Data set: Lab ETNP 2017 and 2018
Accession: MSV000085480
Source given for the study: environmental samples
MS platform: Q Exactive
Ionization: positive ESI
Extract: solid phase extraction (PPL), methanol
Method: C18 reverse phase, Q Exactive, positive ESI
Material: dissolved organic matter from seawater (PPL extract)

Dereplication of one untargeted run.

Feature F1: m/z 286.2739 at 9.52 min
86.0600; 42 "C4H8NO+",
100.0757; 124 "C5H10NO+",
268.2632; 999 "C17H34NO+",
286.2754; 371 "C17H36NO2+ precursor"
Interpretation: C17H36NO2+; most likely C17H35NO2 as [M+H]+. No structure assigned. Estimated probability 0.88.

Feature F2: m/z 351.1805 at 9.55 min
83.0492; 703 "C5H7O+",
147.1167; 155 "C11H15+",
149.0962; 161 "C10H13O+",
161.1325; 252 "C12H17+",
163.1117; 126 "C11H15O+",
167.0703; 769 "C9H11O3+",
177.0910; 175 "C11H13O2+",
181.0859; 282 "C10H13O3+",
191.1065; 150 "C12H15O2+",
207.1375; 208 "C13H19O2+",
219.1017; 589 "C13H15O3+",
231.1383; 124 "C15H19O2+",
237.1122; 310 "C13H17O4+",
247.1690; 157 "C16H23O2+",
251.1276; 999 "C14H19O4+",
259.1333; 146 "C16H19O3+",
273.1490; 180 "C17H21O3+",
291.1590; 188 "C17H23O4+",
301.1432; 442 "C18H21O4+",
319.1552; 139 "C18H23O5+",
333.1695; 126 "C19H25O5+",
351.1809; 629 "C19H27O6+ precursor"
Interpretation: Ion formula C19H27O6+; adduct and structure open. Estimated probability 0.97.

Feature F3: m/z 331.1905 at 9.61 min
107.0858; 134 "C8H11+",
161.0962; 132 "C11H13O+",
183.1169; 172 "C14H15+",
185.1328; 110 "C14H17+",
187.1116; 176 "C13H15O+",
211.1119; 200 "C15H15O+",
211.1487; 146 "C16H19+",
225.1274; 181 "C16H17O+",
225.1637; 142 "C17H21+",
229.1222; 129 "C15H17O2+",
243.1378; 122 "C16H19O2+",
243.1747; 149 "C17H23O+",
253.1223; 129 "C17H17O2+",
253.1586; 141 "C18H21O+",
271.1342; 140,
271.1689; 386 "C18H23O2+",
285.1493; 135 "C18H21O3+",
285.1844; 409 "C19H25O2+",
299.1302; 86,
299.1628; 134,
313.1792; 347 "C20H25O3+",
331.1898; 999 "C20H27O4+ precursor"
Interpretation: Ion formula C20H27O4+; adduct and structure open. Estimated probability 1.00.

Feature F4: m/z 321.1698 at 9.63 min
83.0493; 565 "C5H7O+",
105.0700; 131 "C8H9+",
119.0854; 235 "C9H11+",
133.1011; 602 "C10H13+",
135.0804; 130 "C9H11O+",
145.1011; 148 "C11H13+",
147.1169; 214 "C11H15+",
161.0962; 392 "C11H13O+",
173.1325; 114 "C13H17+",
197.1327; 161 "C15H17+",
201.1272; 145 "C14H17O+",
205.0867; 127 "C12H13O3+",
225.1277; 289 "C16H17O+",
229.1223; 145 "C15H17O2+",
243.1375; 342 "C16H19O2+",
253.1221; 377 "C17H17O2+",
261.1489; 188 "C16H21O3+",
271.1320; 233 "C17H19O3+",
285.1486; 271 "C18H21O3+",
289.1436; 115 "C17H21O4+",
303.1594; 809 "C18H23O4+",
321.1700; 999 "C18H25O5+ precursor"
Interpretation: C18H25O5+; most likely C18H24O5 as [M+H]+. No structure assigned. Estimated probability 0.83.

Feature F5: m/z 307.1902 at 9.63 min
95.0854; 121 "C7H11+",
121.1014; 307 "C9H13+",
123.0804; 113 "C8H11O+",
127.0749; 105 "C7H11O2+",
149.0599; 111 "C9H9O2+",
159.1169; 135 "C12H15+",
163.1117; 120 "C11H15O+",
167.0702; 999 "C9H11O3+",
173.0957; 106 "C12H13O+",
185.1326; 105 "C14H17+",
187.1115; 142 "C13H15O+",
187.1483; 131 "C14H19+",
189.1273; 187 "C13H17O+",
201.1280; 105 "C14H17O+",
205.1227; 111 "C13H17O2+",
229.1222; 114 "C15H17O2+",
229.1586; 118 "C16H21O+",
243.1750; 160 "C17H23O+",
247.1684; 176 "C16H23O2+",
261.1837; 212,
289.1798; 619 "C18H25O3+",
307.1897; 352 "C18H27O4+ precursor"
Interpretation: Ion formula C18H27O4+; adduct and structure open. Estimated probability 1.00.

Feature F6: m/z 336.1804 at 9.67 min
171.1171; 60 "C13H15+",
199.1118; 86 "C14H15O+",
213.1277; 152 "C15H17O+",
227.1068; 82 "C15H15O2+",
241.1223; 103 "C16H17O2+",
259.1338; 82 "C16H19O3+",
269.1162; 58 "C17H17O3+",
273.1848; 69,
287.1274; 999 "C17H19O4+",
301.1792; 84,
305.1376; 472 "C17H21O5+",
319.1543; 507 "C18H23O5+",
319.1897; 88
Interpretation: C18H26NO5+; most likely C18H22O5 as [M+NH4]+. No structure assigned. Estimated probability 0.99.

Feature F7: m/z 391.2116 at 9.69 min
145.1011; 153 "C11H13+",
149.0234; 999 "C8H5O3+",
187.1119; 146 "C13H15O+",
197.1325; 196 "C15H17+",
223.0635; 169,
225.0426; 364,
239.1437; 173 "C17H19O+",
253.1600; 125,
257.1536; 128 "C17H21O2+",
271.1696; 202 "C18H23O2+",
281.1530; 213 "C19H21O2+",
285.1489; 181 "C18H21O3+",
299.0608; 218,
299.1642; 206 "C19H23O3+",
313.1795; 204 "C20H25O3+",
331.1545; 168 "C19H23O5+",
331.1912; 188 "C20H27O4+",
341.1758; 161 "C21H25O4+",
355.0706; 140,
359.1840; 271 "C21H27O5+",
373.2000; 160 "C22H29O5+",
391.2143; 496 "C22H31O6+ precursor"
Interpretation: C22H31O6+; most likely C22H30O6 as [M+H]+. No structure assigned. Estimated probability 1.00.
Candidates, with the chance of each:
Neoquassin, COC1=CC(C)C2CC3OC(O)CC4C(C)=C(OC)C(=O)C(C2(C)C1=O)C34C as [M+H]+ (12%)
C=C1CC23CC1(O)CCC2C1(C=O)CCCC(C)(C(=O)OC)C1C3C(=O)OC as [M+H]+ (4%)
COC(=O)C(=CC1=C(C(=O)OC)C23CCCC(C)(C)C2CC1OC3=O)C(C)C as [M+H]+ (4%)
Nigakilactone F, COC1=CC(C)C2CC3OC(=O)CC4C(C)(O)C(OC)C(O)C(C2(C)C1=O)C34C as [M+H-H2O]+ (3%)
other (77%)

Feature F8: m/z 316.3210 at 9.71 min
85.1013; 34 "C6H13+",
88.0758; 117,
106.0863; 256,
316.3208; 999 "C19H42NO2+ precursor"
Interpretation: Ion formula C19H42NO2+; adduct and structure open. Estimated probability 1.00.

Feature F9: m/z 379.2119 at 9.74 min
107.0854; 165 "C8H11+",
109.1014; 155 "C8H13+",
119.0856; 177 "C9H11+",
127.1116; 317 "C8H15O+",
145.1012; 145 "C11H13+",
149.0961; 334 "C10H13O+",
151.1119; 195 "C10H15O+",
155.1064; 150 "C9H15O2+",
157.1018; 146 "C12H13+",
171.1170; 163 "C13H15+",
173.1330; 183 "C13H17+",
177.0910; 229 "C11H13O2+",
199.1479; 158 "C15H19+",
203.1070; 173 "C13H15O2+",
215.1432; 145 "C15H19O+",
241.1593; 145 "C17H21O+",
261.1481; 390 "C16H21O3+",
283.1693; 159 "C19H23O2+",
293.1744; 999 "C17H25O4+",
301.1799; 243 "C19H25O3+",
329.2114; 142,
347.1854; 176 "C20H27O5+"
Interpretation: C21H31O6+; most likely C21H30O6 as [M+H]+. No structure assigned. Estimated probability 0.84.

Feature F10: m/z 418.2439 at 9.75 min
101.0597; 67 "C5H9O2+",
111.0441; 315 "C6H7O2+",
129.0545; 183 "C6H9O3+",
147.0652; 51 "C6H11O4+",
183.1017; 93 "C10H15O3+",
201.1120; 688 "C10H17O4+",
255.1586; 56 "C14H23O4+",
273.1686; 84 "C14H25O5+",
401.2173; 999 "C20H33O8+"
Interpretation: Ion formula C20H36NO8+; adduct and structure open. Estimated probability 1.00.

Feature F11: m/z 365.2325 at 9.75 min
81.0700; 245 "C6H9+",
95.0855; 656 "C7H11+",
105.0698; 196 "C8H9+",
109.1010; 205 "C8H13+",
145.1010; 225 "C11H13+",
147.1169; 262 "C11H15+",
153.0908; 209 "C9H13O2+",
159.1168; 646 "C12H15+",
171.1167; 215 "C13H15+",
173.1328; 232 "C13H17+",
185.1321; 199 "C14H17+",
195.0654; 192 "C10H11O4+",
205.1229; 278 "C13H17O2+",
209.1532; 185 "C13H21O2+",
227.1800; 318 "C17H23+",
231.1381; 234 "C15H19O2+",
245.1530; 175 "C16H21O2+",
287.1999; 934 "C19H27O2+",
315.1950; 999 "C20H27O3+",
319.2255; 212 "C20H31O3+",
333.2051; 321 "C20H29O4+",
365.2357; 243 "C21H33O5+ precursor"
Interpretation: Ion formula C21H33O5+; adduct and structure open. Estimated probability 0.91.

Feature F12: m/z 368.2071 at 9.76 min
107.0856; 55 "C8H11+",
145.1008; 55 "C11H13+",
213.1284; 64,
231.1384; 148 "C15H19O2+",
231.1741; 61 "C16H23O+",
245.1547; 66 "C16H21O2+",
255.1378; 76 "C17H19O2+",
273.1487; 407 "C17H21O3+",
273.1841; 135 "C18H25O2+",
277.1787; 58 "C17H25O3+",
287.2003; 173,
291.1601; 253 "C17H23O4+",
305.2093; 241,
315.1591; 58 "C19H23O4+",
319.1543; 999 "C18H23O5+",
319.1899; 81,
333.1694; 78 "C19H25O5+",
333.2066; 115,
337.1655; 428 "C18H25O6+",
351.1794; 568 "C19H27O6+",
351.2136; 59,
368.2101; 937 "C19H30NO6+ precursor"
Interpretation: C19H30NO6+; most likely C19H26O6 as [M+NH4]+. No structure assigned. Estimated probability 0.98.

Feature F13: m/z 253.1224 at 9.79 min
105.0333; 52 "C7H5O+",
175.0754; 823 "C11H11O2+",
207.0805; 91 "C15H11O+",
235.1117; 999 "C17H15O+",
253.1219; 722 "C17H17O2+ precursor"
Interpretation: Ion formula C17H17O2+; adduct and structure open. Estimated probability 1.00.

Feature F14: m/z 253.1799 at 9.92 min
97.0284; 72 "C5H5O2+",
123.0440; 82 "C7H7O2+",
141.0545; 478 "C7H9O3+",
179.1066; 180 "C11H15O2+",
197.1171; 999 "C11H17O3+",
253.1798; 159 "C15H25O3+ precursor"
Interpretation: C15H25O3+; most likely C15H24O3 as [M+H]+. No structure assigned. Estimated probability 0.93.
Candidates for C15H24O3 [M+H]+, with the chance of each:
5,7-ditert-butyl-8-oxabicyclo[3.2.1]octane-3,6-dione, CC(C)(C)C1C(=O)C2(C(C)(C)C)CC(=O)CC1O2 (9%)
CC(C)(C)CC(=O)C=CC=CC(=O)OC(C)(C)C (in silico) (4%)
other (87%)

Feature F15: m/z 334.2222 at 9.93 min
81.0700; 64 "C6H9+",
83.0492; 81 "C5H7O+",
97.1012; 249 "C7H13+",
101.0595; 75 "C5H9O2+",
107.0855; 74 "C8H11+",
111.0441; 999 "C6H7O2+",
115.0753; 590 "C6H11O2+",
125.0961; 649 "C8H13O+",
129.0546; 431 "C6H9O3+",
143.0704; 688 "C7H11O3+",
147.0655; 89 "C6H11O4+",
157.1015; 69 "C12H13+",
157.1221; 303 "C9H17O2+",
161.0810; 921 "C7H13O4+",
175.1127; 66 "C12H15O+",
253.1432; 144 "C14H21O4+",
257.1520; 68,
267.1582; 87 "C15H23O4+",
285.1709; 63 "C15H25O5+",
303.1794; 269 "C15H27O6+",
316.1991; 67,
317.1724; 65
Interpretation: C16H32NO6+; most likely C16H28O6 as [M+NH4]+. No structure assigned. Estimated probability 0.98.

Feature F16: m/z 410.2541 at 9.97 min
121.1011; 135 "C9H13+",
133.1008; 52 "C10H13+",
159.1170; 151 "C12H15+",
161.1326; 106 "C12H17+",
187.1119; 62 "C13H15O+",
199.1478; 60 "C15H19+",
201.1274; 180 "C14H17O+",
203.1435; 67 "C14H19O+",
205.1224; 88 "C13H17O2+",
213.1636; 67 "C16H21+",
229.1226; 232,
235.1693; 233 "C15H23O2+",
241.1591; 54,
247.1326; 234 "C15H19O3+",
269.1540; 43,
273.1842; 161 "C18H25O2+",
287.1631; 42,
301.1795; 66 "C19H25O3+",
315.1945; 42 "C20H27O3+",
343.1902; 121 "C21H27O4+",
361.2011; 999 "C21H29O5+",
375.2160; 103 "C22H31O5+"
Interpretation: C22H36NO6+; most likely C22H32O6 as [M+NH4]+. No structure assigned. Estimated probability 1.00.

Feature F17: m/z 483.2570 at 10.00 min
83.0858; 10 "C6H11+",
97.1010; 39 "C7H13+",
107.0856; 22 "C8H11+",
109.1012; 11 "C8H13+",
125.0961; 76 "C8H13O+",
135.0804; 24 "C9H11O+",
153.0917; 11 "C9H13O2+",
189.1126; 31 "C9H17O4+",
203.1280; 18 "C10H19O4+",
225.1097; 245 "C10H18NaO4+",
225.1310; 11,
259.1545; 32 "C13H23O5+",
281.1355; 234 "C13H22NaO5+",
483.2568; 999 "C23H40NaO9+ precursor"
Interpretation: C23H40NaO9+; most likely C23H40O9 as [M+Na]+. No structure assigned. Likely class: Glycerolipids. Estimated probability 0.98.

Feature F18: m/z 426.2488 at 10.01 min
85.1013; 267 "C6H13+",
89.0598; 999 "C4H9O2+",
133.0858; 550 "C6H13O3+",
171.1170; 75 "C13H15+",
177.1122; 132 "C8H17O4+",
197.1326; 74 "C15H17+",
207.1373; 147 "C13H19O2+",
211.1485; 75 "C16H19+",
213.1645; 184 "C16H21+",
241.1598; 119,
283.1749; 166 "C12H27O7+",
299.1629; 71 "C19H23O3+",
317.1748; 165 "C19H25O4+",
327.1572; 127,
331.1903; 203 "C20H27O4+",
345.1703; 170 "C20H25O5+",
349.2016; 125 "C20H29O5+",
359.1847; 184 "C21H27O5+",
363.2163; 140 "C21H31O5+",
377.1948; 377 "C21H29O6+",
409.2223; 183 "C22H33O7+",
409.3155; 191
Interpretation: C22H36NO7+; most likely C22H32O7 as [M+NH4]+. No structure assigned. Estimated probability 0.94.

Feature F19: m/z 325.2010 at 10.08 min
111.0441; 48 "C6H7O2+",
153.0547; 90 "C8H9O3+",
181.0496; 50 "C9H9O4+",
191.1067; 51 "C12H15O2+",
209.1173; 999 "C12H17O3+",
237.1122; 801 "C13H17O4+",
269.1382; 168 "C14H21O5+",
293.1746; 72 "C17H25O4+"
Interpretation: Ion formula probably C18H29O5+. Estimated probability 0.84.

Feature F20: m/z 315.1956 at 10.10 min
81.0701; 178 "C6H9+",
95.0855; 180 "C7H11+",
109.1011; 288 "C8H13+",
119.0857; 183 "C9H11+",
133.1011; 182 "C10H13+",
135.1171; 97 "C10H15+",
147.1165; 88 "C11H15+",
149.0596; 551 "C9H9O2+",
157.1012; 103 "C12H13+",
171.1165; 165 "C13H15+",
173.0966; 95 "C12H13O+",
185.0955; 157 "C13H13O+",
195.1171; 108 "C15H15+",
213.1277; 95 "C15H17O+",
237.1268; 108 "C17H17O+",
241.1222; 188 "C16H17O2+",
255.1368; 342,
255.1741; 197 "C18H23O+",
265.2157; 271,
283.1409; 235,
297.1843; 290 "C20H25O2+",
315.1950; 999 "C20H27O3+ precursor"
Interpretation: Ion formula C20H27O3+; adduct and structure open. Estimated probability 1.00.

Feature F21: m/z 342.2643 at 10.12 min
79.0544; 121 "C6H7+",
81.0701; 400 "C6H9+",
83.0856; 287 "C6H11+",
88.1122; 81 "C5H14N+",
93.0699; 251 "C7H9+",
95.0857; 319 "C7H11+",
97.1010; 288 "C7H13+",
107.0856; 292 "C8H11+",
109.1014; 162 "C8H13+",
121.1012; 195 "C9H13+",
125.0961; 189 "C8H13O+",
135.1171; 163 "C10H15+",
142.1228; 238 "C8H16NO+",
156.1381; 170 "C9H18NO+",
158.1538; 478 "C9H20NO+",
163.1118; 126 "C11H15O+",
166.1232; 132 "C10H16NO+",
184.1696; 75 "C11H22NO+",
292.2268; 740 "C18H30NO2+",
310.2372; 618 "C18H32NO3+",
311.2209; 74 "C18H31O4+",
342.2639; 999 "C19H36NO4+ precursor"
Interpretation: Ion formula C19H36NO4+; adduct and structure open. Estimated probability 0.99.

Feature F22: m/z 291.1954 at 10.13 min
89.0599; 76,
107.0855; 41 "C8H11+",
143.0859; 40 "C11H11+",
159.1169; 42 "C12H15+",
171.1167; 83 "C13H15+",
217.1229; 42 "C14H17O2+",
231.1382; 118 "C15H19O2+",
233.1537; 47 "C15H21O2+",
249.1582; 46,
249.1847; 999 "C16H25O2+",
259.1683; 44 "C17H23O2+",
273.1858; 90 "C18H25O2+",
291.1952; 751 "C18H27O3+ precursor"
Interpretation: Ion formula C18H27O3+; adduct and structure open. Estimated probability 1.00.

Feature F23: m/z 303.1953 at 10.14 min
105.0696; 76 "C8H9+",
121.1012; 999 "C9H13+",
145.1011; 80 "C11H13+",
149.0962; 121 "C10H13O+",
151.0761; 82 "C9H11O2+",
163.1117; 253 "C11H15O+",
165.1274; 148 "C11H17O+",
171.1167; 181 "C13H15+",
173.0962; 268 "C12H13O+",
177.1281; 118 "C12H17O+",
179.1431; 145 "C12H19O+",
183.1168; 76 "C14H15+",
191.1068; 335 "C12H15O2+",
203.1432; 179 "C14H19O+",
225.1642; 97 "C17H21+",
229.1590; 118 "C16H21O+",
243.1745; 342 "C17H23O+",
257.1899; 422 "C18H25O+",
271.1683; 155 "C18H23O2+",
275.2002; 417 "C18H27O2+",
285.1838; 117 "C19H25O2+",
303.1945; 473 "C19H27O3+ precursor"
Interpretation: Ion formula C19H27O3+; adduct and structure open. Estimated probability 0.99.

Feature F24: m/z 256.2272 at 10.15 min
81.0700; 823 "C6H9+",
83.0857; 546 "C6H11+",
93.0699; 175 "C7H9+",
95.0856; 999 "C7H11+",
97.1012; 757 "C7H13+",
107.0855; 170 "C8H11+",
109.1012; 659 "C8H13+",
111.1169; 304 "C8H15+",
119.0854; 132 "C9H11+",
121.1012; 548 "C9H13+",
123.1168; 254 "C9H15+",
133.1012; 227 "C10H13+",
135.1166; 168 "C10H15+",
137.1325; 239 "C10H17+",
139.1118; 236 "C9H15O+",
147.1167; 327,
151.1117; 185,
165.1274; 175,
203.1795; 858 "C15H23+",
221.1901; 376 "C15H25O+",
239.1999; 127 "C15H27O2+",
256.2272; 378 "C15H30NO2+ precursor"
Interpretation: Ion formula C15H30NO2+; adduct and structure open. Estimated probability 0.99.

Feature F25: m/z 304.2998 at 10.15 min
91.0542; 402 "C7H7+",
121.1010; 19 "C9H13+",
212.2373; 247 "C14H30N+",
304.2994; 999 "C21H38N+ precursor"
Interpretation: Benzododecinium, CCCCCCCCCCCC[N+](C)(C)Cc1ccccc1 or a close isomer (C21H38N, [M]+). Likely class: Benzene and substituted derivatives. Estimated probability 0.97.
Candidates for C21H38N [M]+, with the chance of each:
Benzododecinium, CCCCCCCCCCCC[N+](C)(C)Cc1ccccc1 (97%)
other (3%)
